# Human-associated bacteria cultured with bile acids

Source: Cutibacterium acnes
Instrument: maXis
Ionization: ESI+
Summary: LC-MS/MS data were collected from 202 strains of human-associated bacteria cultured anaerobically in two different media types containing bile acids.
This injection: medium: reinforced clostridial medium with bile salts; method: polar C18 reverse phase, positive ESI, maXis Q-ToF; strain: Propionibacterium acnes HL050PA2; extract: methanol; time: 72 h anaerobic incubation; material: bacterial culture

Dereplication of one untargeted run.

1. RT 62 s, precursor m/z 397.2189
308.1744 4
290.1613 12 C14H20N5O2+
245.1367 7
227.1120 38
209.1021 10 C9H13N4O2+
143.1176 13 C7H15N2O+
141.1009 4
138.0642 5
127.0844 6
111.0709 7
110.0703 100 C5H8N3+
86.0942 7
84.0801 6 C5H10N+
83.0600 4 C4H7N2+
75.0545 4 C2H7N2O+
-> Ion C17H29N6O5+, likely [M+H]+ of C17H28N6O5; structure open. Class: Polypeptides. Confidence 0.95.
Possible structures for C17H28N6O5 [M+H]+ (probability): CC(C)CC(NC(=O)CN)C(=O)NC(Cc1cnc[nH]1)C(=O)NC(C)C(=O)O (in silico) (0.12); CCC(C)C(NC(=O)CN)C(=O)NC(Cc1cnc[nH]1)C(=O)NC(C)C(=O)O (in silico) (0.10); other (0.78)

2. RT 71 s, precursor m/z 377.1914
341.1725 23 C16H25N2O6+
323.1630 7
295.1644 10 C15H23N2O4+
293.1479 38 C15H21N2O4+
242.1056 7
217.1270 15
216.1220 100 C10H18NO4+
215.1391 7 C10H19N2O3+
198.1129 25 C10H16NO3+
180.1020 8 C10H14NO2+
166.0862 7 C9H12NO2+
150.0901 20
129.1017 12 C6H13N2O+
120.0803 29 C8H10N+
116.0695 9
114.0897 7
86.0963 8 C5H12N+
84.0791 7
-> Ion C16H29N2O8+, likely [M+H]+ of C16H28N2O8; structure open. Confidence 0.95.
Possible structures for C16H28N2O8 [M+H]+ (probability): CC(C)C(NCC(=O)C(O)C(O)C(O)CO)C(=O)N1CCCC1C(=O)O (in silico) (0.14); other (0.86)

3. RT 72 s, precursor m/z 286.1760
187.1079 13 C8H15N2O3+
185.1638 11 C10H21N2O+
175.1168 12
152.0571 24 C7H8N2O2+•
143.1151 12
136.0626 8
129.1015 13 C6H13N2O+
127.0863 10 C6H11N2O+
125.0714 11 C6H9N2O+
120.0798 13 C8H10N+
116.0705 100 C5H10NO2+
112.0870 13 C5H10N3+
110.0709 27 C5H8N3+
100.0761 9 C5H10NO+
86.0958 64 C5H12N+
86.0597 10 C4H8NO+
84.0801 26 C5H10N+
84.0440 11 C4H6NO+
-> Ion C13H24N3O4+, likely [M+H]+ of C13H23N3O4; structure open. Confidence 0.96.
Possible structures for C13H23N3O4 [M+H]+ (probability): CC(C)CC(N)C(=O)NCC(=O)N1CCCC1C(=O)O (0.08); Gly-Leu-Pro, CC(C)CC(NC(=O)CN)C(=O)N1CCCC1C(=O)O (0.04); other (0.88)

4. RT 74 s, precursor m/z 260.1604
244.1704 7
147.1154 7
143.1173 73 C7H15N2O+
130.0855 4 C6H12NO2+
129.1035 7
120.0797 4
115.0845 5
110.0700 11
104.0553 4
86.0959 100 C5H12N+
84.0801 16 C5H10N+
84.0429 7
75.0549 12 C2H7N2O+
-> Ion C11H22N3O4+, likely [M+H]+ of C11H21N3O4; structure open. Confidence 0.95.
Possible structures for C11H21N3O4 [M+H]+ (probability): Gly-Ile-Ala, CCC(C)C(NC(=O)CN)C(=O)NC(C)C(=O)O (0.09); Gly-Ala-Ile, CCC(C)C(NC(=O)C(C)NC(=O)CN)C(=O)O (0.06); Ala-Gly-Ile, CCC(C)C(NC(=O)CNC(=O)C(C)N)C(=O)O (0.04); Gly-Leu-Ala, CC(C)CC(NC(=O)CN)C(=O)NC(C)C(=O)O (0.03); other (0.78)

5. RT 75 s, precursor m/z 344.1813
243.1380 5
230.1136 15 C9H16N3O4+
227.1022 40 C10H15N2O4+
215.1412 5
209.0934 12
201.1232 47 C9H17N2O3+
181.0968 8 C9H13N2O2+
171.0754 5 C7H11N2O3+
155.0810 9 C7H11N2O2+
129.1025 19 C6H13N2O+
127.0841 8
117.0718 5
116.0698 100 C5H10NO2+
110.0700 12
102.0543 33 C4H8NO2+
86.0947 14
84.0801 22 C5H10N+
84.0434 20 C4H6NO+
-> Ion C15H26N3O6+, likely [M+H]+ of C15H25N3O6; structure open. Confidence 0.97.
Possible structures for C15H25N3O6 [M+H]+ (probability): Glu-Val-Pro, CC(C)C(NC(=O)C(N)CCC(=O)O)C(=O)N1CCCC1C(=O)O (0.47); Val-Glu-Pro, CC(C)C(N)C(=O)NC(CCC(=O)O)C(=O)N1CCCC1C(=O)O (0.03); other (0.50)

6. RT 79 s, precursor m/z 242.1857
242.1866 16 C12H24N3O2+ (precursor)
240.0979 16
226.1619 18
225.1584 100 C12H21N2O2+
197.1655 40 C11H21N2O+
181.0945 15
169.0968 33 C8H13N2O2+
157.1030 15
152.1426 31 C10H18N+
141.1024 92 C7H13N2O+
129.1023 22 C6H13N2O+
127.0504 46 C5H7N2O2+
113.1045 15
112.0741 40
103.0531 14
86.0956 93 C5H12N+
85.0397 37 C3H5N2O+
84.0804 97 C5H10N+
-> Best ion formula, uncertain: C12H24N3O2+. Confidence 0.82.
Possible structures for C12H25N3O3 [M+H-H2O]+ (probability): H-Lys-Leu-OH, CC(C)CC(NC(=O)C(N)CCCCN)C(=O)O (0.23); other (0.77)

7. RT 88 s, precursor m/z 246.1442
175.1219 7
159.0914 8
143.1168 45
141.1022 10 C7H13N2O+
132.1018 61 C6H14NO2+
129.0993 8
125.1068 8 C7H13N2+
124.0756 7 C7H10NO+
116.0708 21 C5H10NO2+
112.0850 12
110.0713 14 C5H8N3+
104.0517 11
98.0595 8 C5H8NO+
87.0971 20
87.0553 17 C3H7N2O+
86.0959 100 C5H12N+
84.0810 32 C5H10N+
84.0449 15 C4H6NO+
-> Ion C10H20N3O4+, likely [M+H]+ of C10H19N3O4; structure open. Confidence 0.96.
Possible structures for C10H19N3O4 [M+H]+ (probability): Gly-Gly-Ile, CCC(C)C(NC(=O)CNC(=O)CN)C(=O)O (0.34); Gly-Gly-Leu, CC(C)CC(NC(=O)CNC(=O)CN)C(=O)O (0.22); other (0.44)

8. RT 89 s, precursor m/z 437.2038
357.1426 7 C19H21N2O5+
354.1814 15
280.1154 37 C9H18N3O7+
259.1479 8
253.1230 6 C17H17O2+
229.1328 12 C14H17N2O+
207.1136 22 C11H15N2O2+
203.1023 73 C8H15N2O4+
147.0773 16 C5H11N2O3+
136.0748 100 C8H10NO+
127.0847 7
120.0784 6
116.0698 12 C5H10NO2+
116.0322 7
110.0719 9 C5H8N3+
98.0602 6 C5H8NO+
86.0958 9 C5H12N+
82.0644 8 C5H8N+
-> Ion C20H29N4O7+, likely [M+H]+ of C20H28N4O7; structure open. Confidence 0.95.

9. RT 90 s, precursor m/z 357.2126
244.1285 57 C10H18N3O4+
240.1304 11
227.1064 15
223.1062 13
189.0861 74 C7H13N2O4+
187.1071 25 C8H15N2O3+
185.1666 23
183.1464 32
183.1127 13 C9H15N2O2+
147.0747 37
130.0847 17
130.0517 17 C8H6N2+•
129.1014 100 C6H13N2O+
102.0537 16
86.0959 67 C5H12N+
86.0577 32
84.0812 56 C5H10N+
84.0456 11
-> Ion C16H29N4O5+, likely [M+H]+ of C16H28N4O5; structure open. Confidence 0.94.
Possible structures for C16H28N4O5 [M+H]+ (probability): Leu-Pro-Gln, CC(C)CC(N)C(=O)N1CCCC1C(=O)NC(CCC(N)=O)C(=O)O (0.18); Ile-Pro-Gln, CCC(C)C(N)C(=O)N1CCCC1C(=O)NC(CCC(N)=O)C(=O)O (0.15); other (0.67)

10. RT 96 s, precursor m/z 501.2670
441.1969 9 C19H29N4O8+
317.1449 17 C12H21N4O6+
300.1215 16 C14H20O7+•
299.1700 13
299.1330 14
283.0929 47 C12H15N2O6+
242.0854 6
241.0811 32 C10H13N2O5+
213.0999 6
212.1065 11 C14H14NO+
203.1018 100 C8H15N2O4+
195.0753 7
185.1275 30 C9H17N2O2+
184.1060 12 C6H12N6O+•
167.0797 16
158.1356 12
157.1322 77
86.0959 34 C5H12N+
-> Ion C21H37N6O8+, likely [M+H]+ of C21H36N6O8; structure open. Class: Polypeptides. Confidence 0.96.

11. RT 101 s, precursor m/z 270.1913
270.1904 20 C12H24N5O2+ (precursor)
212.1473 9
211.1426 100 C9H17N5O+•
183.1488 68 C10H19N2O+
172.1062 7
166.1206 9
158.0896 9
157.1082 7 C6H13N4O+
141.1008 8
138.1259 12
129.1013 9
120.0803 6 C8H10N+
112.0876 8 C5H10N3+
110.0707 18 C5H8N3+
98.0593 40 C5H8NO+
86.0946 14
84.0805 28 C5H10N+
84.0455 7
-> Ion C12H24N5O2+, likely [M+H]+ of C12H23N5O2; structure open. Class: Carboxylic acids and derivatives. Confidence 0.94.
Possible structures for C12H23N5O2 [M+H]+ (probability): cyclo(L-Leu-Arg), CC(C)CC1NC(=O)C(CCCNC(=N)N)NC1=O (0.49); CCC(C)C1NC(=O)C(CCCNC(=N)N)NC1=O (in silico) (0.08); other (0.43)

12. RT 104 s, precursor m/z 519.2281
401.2534 17 C19H35N3O6+•
291.1661 14 C11H23N4O5+
263.1754 19 C15H23N2O2+
259.0920 100 C10H15N2O6+
248.1516 19 C14H20N2O2+•
242.0780 16 C9H12N3O5+
241.0788 16 C5H13N4O7+
230.1375 26
225.1205 14
216.1427 20
215.1367 68
197.1279 53 C10H17N2O2+
195.0868 15
148.0586 28
129.1020 20 C6H13N2O+
102.0545 37 C4H8NO2+
86.0951 36
84.0422 25
-> Ion C21H35N4O11+, likely [M+H]+ of C21H34N4O11; structure open. Confidence 0.93.
Possible structures for C21H34N4O11 [M+H]+ (probability): CC(C)CC(NC(=O)C(N)CCC(=O)O)C(=O)NC(CCC(=O)O)C(=O)NC(CCC(=O)O)C(=O)O (in silico) (0.09); CCC(C)C(NC(=O)C(N)CCC(=O)O)C(=O)NC(CCC(=O)O)C(=O)NC(CCC(=O)O)C(=O)O (in silico) (0.04); other (0.87)

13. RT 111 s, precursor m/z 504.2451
245.1295 8
244.1290 100 C10H18N3O4+
233.1289 25 C13H17N2O2+
227.1017 11 C10H15N2O4+
226.1232 4 C15H16NO+
216.0988 5 C8H14N3O4+
198.0840 7
188.1046 5
187.1092 12
171.0771 6 C7H11N2O3+
148.0811 6
147.0752 45
136.0753 8 C8H10NO+
130.0492 12 C5H8NO3+
-> Ion C24H34N5O7+, likely [M+H]+ of C24H33N5O7; structure open. Class: Polypeptides. Confidence 0.95.
Possible structures for C24H33N5O7 [M+H]+ (probability): NC(=O)CCC(NC(=O)C1CCCN1C(=O)C(Cc1ccc(O)cc1)NC(=O)C1CCCN1)C(=O)O (in silico) (0.21); other (0.79)

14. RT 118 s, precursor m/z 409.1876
245.1117 5
205.0954 11
189.0732 12
188.0703 100 C11H10NO2+
159.0905 6
147.0624 5
146.0590 30 C7H6N4+•
144.0813 9 C10H10N+
136.0762 13 C8H10NO+
-> The ion is C22H25N4O4+. Confidence 0.99.
Possible structures for C11H12N2O2 [2M+H]+ (probability): Tryptophan, NC(Cc1c[nH]c2ccccc12)C(=O)O (0.30); other (0.70)

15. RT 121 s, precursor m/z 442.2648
245.1131 8 C10H17N2O5+
244.1657 7 C11H22N3O3+
244.1246 14 C5H18N5O6+
231.1148 21
230.1122 100 C9H16N3O4+
214.0889 11
213.1611 6
213.0865 35 C9H13N2O4+
185.1654 17 C10H21N2O+
171.0757 6 C7H11N2O3+
169.1358 9
147.0746 9
133.0574 13
129.1023 13 C6H13N2O+
116.0704 5 C5H10NO2+
110.0701 11
86.0958 54 C5H12N+
86.0574 5
-> Ion C20H36N5O6+, likely [M+H]+ of C20H35N5O6; structure open. Confidence 0.94.
Possible structures for C20H35N5O6 [M+H]+ (probability): CC(C)CC(N)C(=O)NC(C(=O)N1CCCC1C(=O)NC(CC(N)=O)C(=O)O)C(C)C (in silico) (0.09); CCC(C)C(N)C(=O)NC(C(=O)N1CCCC1C(=O)NC(CC(N)=O)C(=O)O)C(C)C (in silico) (0.06); other (0.85)

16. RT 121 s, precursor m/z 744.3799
744.3774 43 C39H48F2N9O4+ (precursor)
726.3657 34 C39H46F2N9O3+
709.3532 13
691.3492 22
690.3443 100
672.3339 31
660.3376 43
582.3340 22
556.6137 12
486.7630 13
476.2119 32
458.2057 22
446.2147 18
418.2051 20
220.1129 11
209.1296 13
188.0659 16 C6H10N3O4+
129.1004 18
-> Formula C39H47F2N9O4 ([M+H]+), rings plus double bonds: 20. No structure assigned.

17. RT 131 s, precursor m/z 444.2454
245.1312 16
244.1283 92 C10H18N3O4+
231.1156 8
230.1131 100 C9H16N3O4+
227.1023 11 C10H15N2O4+
213.0853 27
185.1647 23 C10H21N2O+
185.0919 5 C8H13N2O3+
173.1276 29 C8H17N2O2+
148.0805 7
147.0762 66 C5H11N2O3+
133.0599 21 C4H9N2O3+
130.0487 23
129.1013 8 C6H13N2O+
116.0701 8 C5H10NO2+
110.0703 6
86.0955 41 C5H12N+
84.0440 7 C4H6NO+
-> Ion C19H34N5O7+, likely [M+H]+ of C19H33N5O7; structure open. Confidence 0.94.

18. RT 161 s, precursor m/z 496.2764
352.2067 21
351.2019 66 C17H27N4O4+
267.1137 13
266.1133 93 C12H16N3O4+
238.1193 12 C11H16N3O3+
231.1693 5 C11H23N2O3+
211.1441 10 C11H19N2O2+
197.1297 6
184.1523 16
183.1485 100 C10H19N2O+
183.0755 19 C8H11N2O3+
169.1315 6
169.0610 6 C7H9N2O3+
136.0741 14 C6H8N4+•
127.0848 7
120.0798 10 C8H10N+
110.0700 5
86.0965 11 C5H12N+
-> Ion C23H38N5O7+, likely [M+H]+ of C23H37N5O7; structure open. Confidence 0.97.
Possible structures for C23H37N5O7 [M+H]+ (probability): CCC(C)C(NC(=O)C1CCCN1C(=O)CNC(=O)C1CCC(=O)N1)C(=O)NC(C(=O)O)C(C)C (in silico) (0.15); CC(C)CC(NC(=O)C1CCCN1C(=O)CNC(=O)C1CCC(=O)N1)C(=O)NC(C(=O)O)C(C)C (in silico) (0.04); other (0.81)

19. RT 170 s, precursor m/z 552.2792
552.2794 100 C27H39N5NaO6+ (precursor)
441.1981 4
440.1964 17
439.1960 85
438.2084 4
343.1424 4 C20H20N2NaO2+
342.1421 16
326.2086 5
324.1304 7
296.1365 13
229.1532 7
200.1373 4 C7H19N3NaO2+
155.0840 4
136.0746 4
116.0703 5 C5H10NO2+
86.0958 4 C5H12N+
-> Ion C27H39N5NaO6+, likely [M+Na]+ of C27H39N5O6; structure open. Class: Polypeptides. Confidence 0.97.
Possible structures for C27H39N5O6 [M+Na]+ (probability): CCC(C)C(NC(=O)C1CCCN1C(=O)C(Cc1ccccc1)NC(=O)C1CCCN1C(=O)CN)C(=O)O (0.48); CC(C)CC(NC(=O)C1CCCN1C(=O)C(Cc1ccccc1)NC(=O)C1CCCN1C(=O)CN)C(=O)O (0.11); other (0.41)

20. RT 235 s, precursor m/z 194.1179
194.1183 14 C11H16NO2+ (precursor)
185.0031 7
144.0665 12
136.0468 9
135.0438 100 C8H7O2+
126.9645 6
121.0280 6 C7H5O2+
108.0512 5
107.0484 39 C7H7O+
-> The ion is C11H16NO2+. Confidence 1.00.
Possible structures (probability): (4-carboxyphenyl)methyl-trimethylazanium, C[N+](C)(C)Cc1ccc(C(=O)O)cc1 as [M]+ (0.14); 2-phenyl-2-(trimethylazaniumyl)acetate, C[N+](C)(C)C(C(=O)[O-])c1ccccc1 as [M+H]+ (0.03); C[N+](C)(C)CC(=O)c1ccc(O)cc1 as [M]+ (in silico) (0.03); other (0.80)

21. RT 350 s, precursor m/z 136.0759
123.0801 8
121.0642 11
119.0341 27
109.0789 7
107.0478 11
106.0647 13 C7H8N+
105.0471 14
97.0358 7
93.0545 14
92.9492 8
92.9042 14
92.0561 7
91.0542 100 C7H7+
81.0692 8 C6H9+
79.0534 24 C6H7+
78.0347 8 C5H4N+
76.9334 14
75.9349 9
-> The ion is C8H10NO+. Confidence 0.99.

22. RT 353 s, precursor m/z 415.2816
415.2814 100 C24H40NaO4+ (precursor)
413.2361 3
396.2346 1
395.2284 2
358.2833 4
357.2775 12
243.2080 1
215.1769 1
203.1785 1 C15H23+
201.1632 1 C15H21+
187.1455 1
163.1454 1
161.1327 2 C12H17+
149.1310 1
147.1142 2
135.1166 2 C10H15+
133.1002 1 C10H13+
121.1024 1
-> The ion is C24H40NaO4+. Class: Steroids and steroid derivatives. Confidence 1.00.

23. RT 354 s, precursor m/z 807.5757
434.2951 4
433.2921 14
417.2884 4
416.2851 28
415.2819 100
357.2791 5 C24H37O2+
-> The ion is C48H80NaO8+. Confidence 0.97.

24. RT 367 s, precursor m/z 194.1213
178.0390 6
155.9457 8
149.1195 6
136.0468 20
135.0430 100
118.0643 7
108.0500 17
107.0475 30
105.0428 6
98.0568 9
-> No confident match or formula.

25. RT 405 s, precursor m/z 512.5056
512.5065 59 C32H66NO3+ (precursor)
311.2964 4
284.2682 20
283.2628 100 C18H35O2+
274.2736 9 C16H36NO2+
257.2672 17
256.2623 93 C16H34NO+
228.2320 15 C14H30NO+
88.0742 6
-> The ion is C32H66NO3+. Confidence 0.99.
